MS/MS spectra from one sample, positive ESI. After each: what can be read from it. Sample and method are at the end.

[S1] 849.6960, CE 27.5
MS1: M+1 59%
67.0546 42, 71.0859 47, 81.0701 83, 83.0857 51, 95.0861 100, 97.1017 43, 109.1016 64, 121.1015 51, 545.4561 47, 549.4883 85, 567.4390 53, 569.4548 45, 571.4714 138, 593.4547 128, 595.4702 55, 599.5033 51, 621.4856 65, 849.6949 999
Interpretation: Ion formula probably C53H94NaO6+. Retention 19.1 min.
Annotated peaks: 849.6949 = C53H94NaO6+ precursor; 599.5033 = C37H68NaO4+; 593.4547 = C37H62NaO4+; 571.4714 = C35H64NaO4+; 569.4548 = C35H62NaO4+; 567.4390 = C35H60NaO4+; 545.4561 = C33H62NaO4+; 109.1016 = C8H13+; 97.1017 = C7H13+; 95.0861 = C7H11+; 83.0857 = C6H11+; 81.0701 = C6H9+; 71.0859 = C5H11+; 67.0546 = C5H7+

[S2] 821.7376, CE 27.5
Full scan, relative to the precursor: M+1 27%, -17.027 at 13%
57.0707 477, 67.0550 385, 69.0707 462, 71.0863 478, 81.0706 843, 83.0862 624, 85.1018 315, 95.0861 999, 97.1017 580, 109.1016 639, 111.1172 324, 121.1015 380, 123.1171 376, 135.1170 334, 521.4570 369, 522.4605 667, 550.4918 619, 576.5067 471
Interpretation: Ion formula C50H97N2O6+; adduct and structure open. This ion alone may not settle the call. (p = 0.95). Retention 19.1 min.
Annotated peaks: 521.4570 = C33H61O4+; 111.1172 = C8H15+; 109.1016 = C8H13+; 97.1017 = C7H13+; 95.0861 = C7H11+; 85.1018 = C6H13+; 83.0862 = C6H11+; 81.0706 = C6H9+; 71.0863 = C5H11+; 69.0707 = C5H9+; 67.0550 = C5H7+; 57.0707 = C4H9+

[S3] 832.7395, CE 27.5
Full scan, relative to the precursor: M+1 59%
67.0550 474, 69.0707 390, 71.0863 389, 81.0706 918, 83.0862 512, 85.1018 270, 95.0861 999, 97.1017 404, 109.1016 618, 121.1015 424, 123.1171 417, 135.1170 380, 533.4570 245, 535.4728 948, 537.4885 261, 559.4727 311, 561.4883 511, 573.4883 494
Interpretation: Lipid: TG 49:3 (C52H94O6, [M+NH4]+). Retention 19.2 min.
Annotated peaks: 573.4883 = C37H65O4+; 561.4883 = C36H65O4+; 559.4727 = C36H63O4+; 537.4885 = C34H65O4+; 535.4728 = C34H63O4+; 533.4570 = C34H61O4+; 109.1016 = C8H13+; 97.1017 = C7H13+; 95.0861 = C7H11+; 85.1018 = C6H13+; 83.0862 = C6H11+; 81.0706 = C6H9+; 71.0863 = C5H11+; 69.0707 = C5H9+; 67.0550 = C5H7+

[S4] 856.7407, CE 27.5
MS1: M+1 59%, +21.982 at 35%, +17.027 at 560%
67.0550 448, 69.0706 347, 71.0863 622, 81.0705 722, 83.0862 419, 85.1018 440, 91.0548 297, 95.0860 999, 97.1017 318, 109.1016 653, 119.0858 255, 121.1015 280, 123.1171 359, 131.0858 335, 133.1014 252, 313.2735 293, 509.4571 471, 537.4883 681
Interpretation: Level 3: TG 51:5 | C54H94O6 | [M+NH4]+. Retention 19.1 min.
Annotated peaks: 537.4883 = C34H65O4+; 509.4571 = C32H61O4+; 133.1014 = C10H13+; 131.0858 = C10H11+; 119.0858 = C9H11+; 109.1016 = C8H13+; 97.1017 = C7H13+; 95.0860 = C7H11+; 91.0548 = C7H7+; 85.1018 = C6H13+; 83.0862 = C6H11+; 81.0705 = C6H9+; 71.0863 = C5H11+; 69.0706 = C5H9+; 67.0550 = C5H7+

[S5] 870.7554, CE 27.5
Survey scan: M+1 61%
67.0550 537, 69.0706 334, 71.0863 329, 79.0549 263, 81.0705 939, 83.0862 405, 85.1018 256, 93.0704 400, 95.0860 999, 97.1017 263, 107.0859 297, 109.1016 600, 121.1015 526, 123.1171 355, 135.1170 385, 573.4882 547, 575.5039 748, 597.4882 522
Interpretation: Level 3: TG 52:5 | C55H96O6 | [M+NH4]+. Retention 19.1 min.
Annotated peaks: 109.1016 = C8H13+; 107.0859 = C8H11+; 97.1017 = C7H13+; 95.0860 = C7H11+; 93.0704 = C7H9+; 85.1018 = C6H13+; 83.0862 = C6H11+; 81.0705 = C6H9+; 79.0549 = C6H7+; 71.0863 = C5H11+; 69.0706 = C5H9+; 67.0550 = C5H7+

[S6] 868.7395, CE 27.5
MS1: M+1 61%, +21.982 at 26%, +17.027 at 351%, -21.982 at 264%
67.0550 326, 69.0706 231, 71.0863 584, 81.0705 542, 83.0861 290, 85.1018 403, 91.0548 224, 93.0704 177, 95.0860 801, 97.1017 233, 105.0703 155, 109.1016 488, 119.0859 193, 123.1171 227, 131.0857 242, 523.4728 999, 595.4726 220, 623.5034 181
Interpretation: Lipid: TG 52:6 (C55H94O6, [M+NH4]+). Retention 19.1 min.
Annotated peaks: 523.4728 = C33H63O4+; 131.0857 = C10H11+; 119.0859 = C9H11+; 109.1016 = C8H13+; 105.0703 = C8H9+; 97.1017 = C7H13+; 95.0860 = C7H11+; 93.0704 = C7H9+; 91.0548 = C7H7+; 85.1018 = C6H13+; 83.0861 = C6H11+; 81.0705 = C6H9+; 71.0863 = C5H11+; 69.0706 = C5H9+; 67.0550 = C5H7+

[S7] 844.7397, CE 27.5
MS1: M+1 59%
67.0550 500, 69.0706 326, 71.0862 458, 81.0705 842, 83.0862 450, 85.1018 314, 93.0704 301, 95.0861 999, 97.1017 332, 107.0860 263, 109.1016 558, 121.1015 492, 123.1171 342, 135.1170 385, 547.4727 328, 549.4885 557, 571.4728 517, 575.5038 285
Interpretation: [M+NH4]+ of TG 50:4, C53H94O6 (rule-based lipid annotation). Retention 19.2 min.
Annotated peaks: 571.4728 = C37H63O4+; 549.4885 = C35H65O4+; 547.4727 = C35H63O4+; 109.1016 = C8H13+; 107.0860 = C8H11+; 97.1017 = C7H13+; 95.0861 = C7H11+; 93.0704 = C7H9+; 85.1018 = C6H13+; 83.0862 = C6H11+; 81.0705 = C6H9+; 71.0862 = C5H11+; 69.0706 = C5H9+; 67.0550 = C5H7+

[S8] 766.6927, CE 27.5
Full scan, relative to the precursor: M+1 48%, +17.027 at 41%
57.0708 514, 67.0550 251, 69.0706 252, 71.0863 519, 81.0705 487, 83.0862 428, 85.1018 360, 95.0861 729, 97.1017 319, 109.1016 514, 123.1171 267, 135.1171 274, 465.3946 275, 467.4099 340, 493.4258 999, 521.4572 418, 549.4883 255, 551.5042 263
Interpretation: Level 3: TG 44:1 | C47H88O6 | [M+NH4]+. Retention 19.1 min.
Annotated peaks: 551.5042 = C35H67O4+; 549.4883 = C35H65O4+; 521.4572 = C33H61O4+; 493.4258 = C31H57O4+; 467.4099 = C29H55O4+; 465.3946 = C29H53O4+; 109.1016 = C8H13+; 97.1017 = C7H13+; 95.0861 = C7H11+; 85.1018 = C6H13+; 83.0862 = C6H11+; 81.0705 = C6H9+; 71.0863 = C5H11+; 69.0706 = C5H9+; 67.0550 = C5H7+; 57.0708 = C4H9+

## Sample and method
Organism or sample type: Homo sapiens
Mass spectrometer: Thermo Q Exactive Orbitrap
Study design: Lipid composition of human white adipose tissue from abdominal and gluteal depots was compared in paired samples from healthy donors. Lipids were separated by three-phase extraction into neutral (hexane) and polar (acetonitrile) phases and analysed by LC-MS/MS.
Sample: material: adipose tissue; clinical group: healthy; extract: hexane phase (neutral lipids); sample source: Abdominal WAT; extraction phase: HEX
Project: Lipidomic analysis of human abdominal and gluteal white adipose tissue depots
